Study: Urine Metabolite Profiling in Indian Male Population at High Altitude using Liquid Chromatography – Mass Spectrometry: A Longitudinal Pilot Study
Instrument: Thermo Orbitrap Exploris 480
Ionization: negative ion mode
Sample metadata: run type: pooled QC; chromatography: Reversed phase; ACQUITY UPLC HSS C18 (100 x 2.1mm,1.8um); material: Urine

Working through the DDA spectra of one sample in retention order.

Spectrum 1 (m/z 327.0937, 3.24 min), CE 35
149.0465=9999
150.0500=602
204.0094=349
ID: The ion is C12H15N4O7-. (p = 0.97).
Fragment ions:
149.0465: C6H5N4O- loss of C6H10O6

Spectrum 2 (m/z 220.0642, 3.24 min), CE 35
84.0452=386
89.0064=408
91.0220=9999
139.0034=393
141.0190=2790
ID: Likely formula C8H15NO4S ([M-H]-, ion C8H14NO4S-). Likely class: Carboxylic acids and derivatives. (p = 0.98).
Structure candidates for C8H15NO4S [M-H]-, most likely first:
N-Acetyl-S- (3-hydroxypropyl)-cysteine, CC(=O)NC(CSCCCO)C(=O)O (0.45)
N-Acetyl-S-(2-hydroxypropyl)-cysteine, CC(=O)NC(CSCC(C)O)C(=O)O (0.19)
other (0.36)
Fragment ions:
89.0064: C3H5OS- loss of C5H9NO3
91.0220: C3H7OS- loss of C5H7NO3
141.0190: C6H5O4- loss of C2H9NS

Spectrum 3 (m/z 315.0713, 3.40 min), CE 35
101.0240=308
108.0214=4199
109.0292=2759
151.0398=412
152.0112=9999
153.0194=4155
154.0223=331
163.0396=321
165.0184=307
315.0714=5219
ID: Likely formula C13H16O9 ([M-H]-, ion C13H15O9-). Likely class: Organooxygen compounds. (p = 0.99).
Structure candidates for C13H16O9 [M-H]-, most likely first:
gentisic acid 5-O-beta-glucoside, O=C(O)c1cc(OC2OC(CO)C(O)C(O)C2O)ccc1O (0.15)
Protocatechuic acid 4-O-beta-glucoside, O=C(O)c1ccc(OC2OC(CO)C(O)C(O)C2O)c(O)c1 (0.04)
2,3-dihydroxybenzoic acid 3-O-glucoside, O=C(O)c1cccc(OC2OC(CO)C(O)C(O)C2O)c1O (0.03)
2,5-dihydroxybenzoic acid 2-O-glucoside, O=C(O)c1cc(O)ccc1OC1OC(CO)C(O)C(O)C1O (0.03)
other (0.75)
Fragment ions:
108.0214: C6H4O2-•
109.0292: C6H5O2-
151.0398: C8H7O3- loss of C5H8O6
152.0112: C7H4O4-•
153.0194: C7H5O4- loss of C6H10O5
315.0714: C13H15O9- (precursor)

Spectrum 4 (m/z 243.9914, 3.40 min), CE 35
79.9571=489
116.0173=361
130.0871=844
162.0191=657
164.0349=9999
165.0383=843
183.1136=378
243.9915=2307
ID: Likely formula C8H7NO6S ([M-H]-, ion C8H6NO6S-). (p = 0.96).
Fragment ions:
164.0349: C8H6NO3- loss of SO3
243.9915: C8H6NO6S- (precursor)

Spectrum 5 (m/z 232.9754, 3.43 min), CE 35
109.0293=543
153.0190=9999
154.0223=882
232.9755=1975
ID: Likely formula C7H6O7S ([M-H]-, ion C7H5O7S-). Likely class: Organic sulfuric acids and derivatives. (p = 0.99).
Structure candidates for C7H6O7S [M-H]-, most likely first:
3,5-Dihydroxybenzoic acid sulfate, O=C(O)c1cc(O)cc(OS(=O)(=O)O)c1 (0.37)
4-Hydroxy-3-(sulfooxy)benzoic acid, O=C(O)c1ccc(O)c(OS(=O)(=O)O)c1 (0.05)
O=C(O)c1ccc(OS(=O)(=O)O)c(O)c1 (0.04)
other (0.54)
Fragment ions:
109.0293: C6H5O2- loss of CO5S
153.0190: C7H5O4- loss of SO3
232.9755: C7H5O7S- (precursor)

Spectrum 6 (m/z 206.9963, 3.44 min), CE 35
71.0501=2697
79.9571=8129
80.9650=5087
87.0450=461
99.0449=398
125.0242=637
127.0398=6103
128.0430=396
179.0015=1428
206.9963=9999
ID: Likely formula C6H8O6S ([M-H]-, ion C6H7O6S-). (p = 0.99).
Structure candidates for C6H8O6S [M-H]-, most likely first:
furaneol sulfate, CC1=C(OS(=O)(=O)O)C(=O)C(C)O1 (0.34)
4.5-Dimethyl-3-hydroxy-2,5-dihydrofuran-2-one sulfate, CC1=C(OS(=O)(=O)O)C(=O)OC1C (0.05)
other (0.61)
Fragment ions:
71.0501: C4H7O- loss of C2O5S
80.9650: HO3S- loss of C6H6O3
87.0450: C4H7O2- loss of C2O4S
99.0449: C5H7O2- loss of CO4S
125.0242: C6H5O3- loss of H2O3S
127.0398: C6H7O3- loss of SO3
179.0015: C5H7O5S- loss of CO
206.9963: C6H7O6S- (precursor)

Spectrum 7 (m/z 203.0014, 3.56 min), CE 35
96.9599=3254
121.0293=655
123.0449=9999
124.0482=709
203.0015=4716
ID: Likely formula C7H8O5S ([M-H]-, ion C7H7O5S-). Likely class: Organic sulfuric acids and derivatives. (p = 0.99).
Structure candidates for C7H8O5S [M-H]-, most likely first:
[3-(hydroxymethyl)phenyl] hydrogen sulfate, O=S(=O)(O)Oc1cccc(CO)c1 (in silico) (0.09)
O=S(=O)(O)Oc1ccccc1CO (in silico) (0.08)
other (0.83)
Fragment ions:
96.9599: HO4S- loss of C7H6O
121.0293: C7H5O2- loss of H2O3S
123.0449: C7H7O2- loss of SO3
203.0015: C7H7O5S- (precursor)

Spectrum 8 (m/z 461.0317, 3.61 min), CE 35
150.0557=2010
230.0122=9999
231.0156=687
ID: The ion is C16H17N2O10S2-. (p = 0.99).
Fragment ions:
150.0557: C8H8NO2-
230.0122: C8H8NO5S-

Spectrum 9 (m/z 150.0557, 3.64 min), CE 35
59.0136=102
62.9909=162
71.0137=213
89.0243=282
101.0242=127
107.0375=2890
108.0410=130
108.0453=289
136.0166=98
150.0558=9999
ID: The ion is C8H8NO2-. Likely class: Phenols. Possibly formed in the source. (p = 1.00).
Fragment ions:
71.0137: C3H3O2- loss of C5H5N
107.0375: C6H5NO-•
108.0453: C6H6NO- loss of C2H2O
150.0558: C8H8NO2- (precursor)

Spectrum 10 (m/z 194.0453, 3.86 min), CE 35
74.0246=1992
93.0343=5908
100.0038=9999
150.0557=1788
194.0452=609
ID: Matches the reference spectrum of 4-Hydroxyhippuric acid. Formula C9H9NO4, ion [M-H]-, structure O=C(O)CNC(=O)c1ccc(O)cc1. A positional isomer or stereoisomer could give the same spectrum. Belongs to Benzene and substituted derivatives.
Fragment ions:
74.0246: C2H4NO2- glycinate
93.0343: C6H5O- loss of C3H3NO3
100.0038: C3H2NO3- loss of C6H6O
150.0557: C8H8NO2- loss of CO2
194.0452: C9H8NO4- (precursor)

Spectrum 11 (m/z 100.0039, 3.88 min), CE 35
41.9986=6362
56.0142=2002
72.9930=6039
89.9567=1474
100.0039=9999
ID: Likely formula C3H3NO3 ([M-H]-, ion C3H2NO3-). (p = 0.97).
Structure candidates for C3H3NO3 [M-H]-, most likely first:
4-hydroxy-2H-1,2-oxazol-5-one, O=c1o[nH]cc1O (0.11)
2,4-Oxazolidinedione, O=C1COC(=O)N1 (0.07)
1,3-oxazolidine-2,5-dione, O=C1CNC(=O)O1 (0.05)
O=c1cc(O)[nH]o1 (in silico) (0.04)
other (0.73)
Fragment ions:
41.9986: CNO- loss of C2H2O2
56.0142: C2H2NO- loss of CO2
72.9930: C2HO3- loss of HCN
100.0039: C3H2NO3- (precursor)

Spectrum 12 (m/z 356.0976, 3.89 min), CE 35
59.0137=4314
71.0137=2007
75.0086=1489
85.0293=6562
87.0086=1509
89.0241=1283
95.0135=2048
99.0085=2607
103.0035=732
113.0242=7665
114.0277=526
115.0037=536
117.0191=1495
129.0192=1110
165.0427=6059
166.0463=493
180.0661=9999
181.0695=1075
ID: Likely formula C15H19NO9 ([M-H]-, ion C15H18NO9-). Likely class: Organooxygen compounds. (p = 0.99).
Structure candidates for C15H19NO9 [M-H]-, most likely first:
2-methoxyacetaminophen glucuronide, COc1cc(OC2OC(C(=O)O)C(O)C(O)C2O)ccc1NC(C)=O (0.07)
COc1cc(NC(C)=O)ccc1OC1OC(C(=O)O)C(O)C(O)C1O (0.04)
other (0.89)
Fragment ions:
59.0137: C2H3O2-
71.0137: C3H3O2-
75.0086: C2H3O3-
85.0293: C4H5O2-
87.0086: C3H3O3-
89.0241: C3H5O3-
95.0135: C5H3O2-
99.0085: C4H3O3-
103.0035: C3H3O4-
113.0242: C5H5O3-
115.0037: C4H3O4-
117.0191: C4H5O4-
129.0192: C5H5O4-
165.0427: C8H7NO3-•
180.0661: C9H10NO3- loss of C6H8O6

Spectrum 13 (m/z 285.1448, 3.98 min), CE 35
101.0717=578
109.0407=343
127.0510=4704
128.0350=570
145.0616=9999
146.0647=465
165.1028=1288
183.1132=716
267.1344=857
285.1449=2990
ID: Likely formula C13H22N2O5 ([M-H]-, ion C13H21N2O5-). Likely class: Carboxylic acids and derivatives. (p = 1.00).
Fragment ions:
101.0717: C4H9N2O- loss of C9H12O4
127.0510: C5H7N2O2- loss of C8H14O3
128.0350: C5H6NO3- loss of C8H15NO2
145.0616: C5H9N2O3- loss of C8H12O2
165.1028: C9H13N2O- loss of C4H8O4
183.1132: C9H15N2O2- loss of C4H6O3
267.1344: C13H19N2O4- loss of H2O
285.1449: C13H21N2O5- (precursor)

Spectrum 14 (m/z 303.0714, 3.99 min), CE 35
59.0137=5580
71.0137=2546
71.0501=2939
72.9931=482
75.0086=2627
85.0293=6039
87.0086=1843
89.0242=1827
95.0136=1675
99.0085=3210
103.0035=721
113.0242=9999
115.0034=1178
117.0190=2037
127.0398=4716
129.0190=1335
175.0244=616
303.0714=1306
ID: Likely formula C12H16O9 ([M-H]-, ion C12H15O9-). Likely class: Organooxygen compounds. (p = 0.99).
Structure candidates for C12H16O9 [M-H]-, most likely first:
CC1=C(OC2OC(C(=O)O)C(O)C(O)C2O)C(=O)C(C)O1 (in silico) (0.16)
other (0.84)
Fragment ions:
59.0137: C2H3O2-
71.0137: C3H3O2-
71.0501: C4H7O-
72.9931: C2HO3-
75.0086: C2H3O3-
85.0293: C4H5O2-
87.0086: C3H3O3-
89.0242: C3H5O3-
95.0136: C5H3O2-
99.0085: C4H3O3-
103.0035: C3H3O4-
113.0242: C5H5O3- loss of C7H10O6
115.0034: C4H3O4- loss of C8H12O5
117.0190: C4H5O4- loss of C8H10O5
127.0398: C6H7O3- loss of C6H8O6
129.0190: C5H5O4- loss of C7H10O5
175.0244: C6H7O6- loss of C6H8O3
303.0714: C12H15O9- (precursor)

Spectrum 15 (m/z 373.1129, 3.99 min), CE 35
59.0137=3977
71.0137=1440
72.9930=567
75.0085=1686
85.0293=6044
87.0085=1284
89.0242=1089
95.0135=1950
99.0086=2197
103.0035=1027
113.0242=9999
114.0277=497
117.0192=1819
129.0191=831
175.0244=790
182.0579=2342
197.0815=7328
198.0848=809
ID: Likely formula C16H22O10 ([M-H]-, ion C16H21O10-). Likely class: Organooxygen compounds. (p = 0.99).
Fragment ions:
59.0137: C2H3O2-
71.0137: C3H3O2-
72.9930: C2HO3-
75.0085: C2H3O3-
85.0293: C4H5O2-
87.0085: C3H3O3-
89.0242: C3H5O3-
95.0135: C5H3O2-
99.0086: C4H3O3-
103.0035: C3H3O4-
113.0242: C5H5O3-
117.0192: C4H5O4-
129.0191: C5H5O4-
175.0244: C6H7O6- loss of C10H14O4
182.0579: C9H10O4-•
197.0815: C10H13O4- loss of C6H8O6

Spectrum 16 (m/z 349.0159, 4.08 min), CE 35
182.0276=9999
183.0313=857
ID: Likely formula C11H14N2O7S2 ([M-H]-, ion C11H13N2O7S2-). Likely class: Carboxylic acids and derivatives. (p = 0.99).
Structure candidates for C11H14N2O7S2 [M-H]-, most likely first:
CC(=O)Nc1ccc(OS(=O)(=O)O)c(SCC(N)C(=O)O)c1 (in silico) (0.16)
NC(CSC(Cc1ccc(OS(=O)(=O)O)cc1)=NO)C(=O)O (in silico) (0.03)
other (0.81)
Fragment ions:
182.0276: C8H8NO2S- loss of C3H5NO5S

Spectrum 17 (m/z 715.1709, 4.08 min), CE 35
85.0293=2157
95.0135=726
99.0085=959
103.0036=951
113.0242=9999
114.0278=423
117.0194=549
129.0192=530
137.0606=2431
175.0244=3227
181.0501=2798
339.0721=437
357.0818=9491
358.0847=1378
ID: The ion is C30H35O20-. Likely class: Organooxygen compounds. (p = 1.00).
Fragment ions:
85.0293: C4H5O2-
95.0135: C5H3O2-
99.0085: C4H3O3-
103.0036: C3H3O4-
113.0242: C5H5O3-
117.0194: C4H5O4-
129.0192: C5H5O4-
137.0606: C8H9O2-
175.0244: C6H7O6-
181.0501: C9H9O4-
339.0721: C15H15O9-
357.0818: C15H17O10-

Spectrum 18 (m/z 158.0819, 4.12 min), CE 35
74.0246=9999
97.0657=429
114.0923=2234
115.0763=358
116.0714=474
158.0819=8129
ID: Likely formula C7H13NO3 ([M-H]-, ion C7H12NO3-). Likely class: Carboxylic acids and derivatives. (p = 0.98).
Structure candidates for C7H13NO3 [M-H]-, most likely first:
Isovalerylglycine, CC(C)CC(=O)NCC(=O)O (0.08)
Gly-C5:0, CCCCC(=O)NCC(=O)O (0.07)
2-methylbutyrylglycine, CCC(C)C(=O)NCC(=O)O (0.05)
other (0.80)
Fragment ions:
74.0246: C2H4NO2- loss of C5H8O
97.0657: C6H9O- loss of CH3NO2
114.0923: C6H12NO- loss of CO2
116.0714: C5H10NO2- loss of C2H2O
158.0819: C7H12NO3- (precursor)

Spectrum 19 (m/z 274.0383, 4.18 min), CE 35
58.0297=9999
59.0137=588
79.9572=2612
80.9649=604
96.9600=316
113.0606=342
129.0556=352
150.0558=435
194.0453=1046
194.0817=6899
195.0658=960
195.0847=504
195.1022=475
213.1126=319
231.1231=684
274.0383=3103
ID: Likely formula C10H13NO6S ([M-H]-, ion C10H12NO6S-). Likely class: Organic sulfuric acids and derivatives. (p = 0.97).
Structure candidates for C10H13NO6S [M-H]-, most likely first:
COc1cc(CNC(C)=O)ccc1OS(=O)(=O)O (in silico) (0.15)
other (0.85)
Fragment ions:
58.0297: C2H4NO-
59.0137: C2H3O2-
80.9649: HO3S- loss of C10H11NO3
150.0558: C8H8NO2- loss of C2H4O4S
194.0453: C9H8NO4- loss of CH4O2S
194.0817: C10H12NO3- loss of SO3
195.0658: C10H11O4- loss of HNO2S
274.0383: C10H12NO6S- (precursor)

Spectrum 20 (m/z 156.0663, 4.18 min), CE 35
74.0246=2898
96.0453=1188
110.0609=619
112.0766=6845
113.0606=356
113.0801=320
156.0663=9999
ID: The ion is C7H10NO3-. Likely class: Carboxylic acids and derivatives. (p = 1.00).
Fragment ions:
74.0246: C2H4NO2- loss of C5H6O
96.0453: C5H6NO- loss of C2H4O2
110.0609: C6H8NO- loss of CH2O2
112.0766: C6H10NO- loss of CO2
113.0606: C6H9O2- loss of HNCO
156.0663: C7H10NO3- (precursor)
